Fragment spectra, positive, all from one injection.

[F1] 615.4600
301.215: 11 C18H30NaO2+, 317.208: 7 C18H30NaO3+, 319.226: 100 C18H32NaO3+, 320.228: 15, 337.218: 6 C23H29O2+, 353.201: 5, 449.197: 6, 467.209: 7
468.220: 4, 523.235: 22, 524.234: 10, 541.249: 7
Interpretation: Composition C36H64NaO6+; not identified further. (p = 0.96). Elutes at 7.1 min.

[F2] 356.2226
131.049: 25 C9H7O+, 132.054: 6, 133.101: 5 C10H13+, 135.045: 100 C8H7O2+, 149.019: 5, 157.066: 5 C11H9O+ loss of C11H21NO2, 161.057: 6, 162.065: 5
175.080: 7, 255.137: 5, 356.225: 10 C22H30NO3+ precursor
Interpretation: Composition C22H30NO3+; not identified further. (p = 1.00). Elutes at 7.4 min.

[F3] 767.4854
120.966: 7, 131.086: 9 C10H11+, 143.086: 6 C11H11+, 164.009: 19, 184.073: 19 C9H12O4+•, 201.163: 6 C15H21+, 267.209: 7 C13H32O3P+, 311.257: 56 C19H35O3+
312.263: 17, 595.474: 100 C39H63O4+ loss of C3H9O6P, 596.481: 49 C39H64O4+•, 597.481: 12, 605.552: 14, 625.515: 9, 627.528: 15, 628.531: 7
725.503: 10, 726.511: 7
Interpretation: Likely formula C42H71O10P ([M+H]+, ion C42H72O10P+). (p = 0.94). Elutes at 8.7 min.

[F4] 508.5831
254.285: 7 C17H36N+, 257.290: 2, 258.283: 2, 270.320: 2, 282.315: 5 C19H40N+, 492.551: 7 C34H70N+ loss of CH4, 493.560: 2, 506.548: 3
506.574: 4, 508.582: 100 C35H74N+ precursor
Interpretation: Composition C35H74N+; not identified further. (p = 0.92). Elutes at 12.9 min.
Structure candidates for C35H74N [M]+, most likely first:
- 0.09 dimethyl-octadecyl-pentadecylazanium, CCCCCCCCCCCCCCCCCC[N+](C)(C)CCCCCCCCCCCCCCC
- 0.04 heptadecyl-hexadecyl-dimethylazanium, CCCCCCCCCCCCCCCCC[N+](C)(C)CCCCCCCCCCCCCCCC
- 0.87 none of these

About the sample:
Source given for the study: food metagenome
Mass spectrometer: maXis
This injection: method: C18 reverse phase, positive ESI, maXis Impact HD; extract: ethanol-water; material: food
Dataset: GFOP - Food - Plate1-26;28
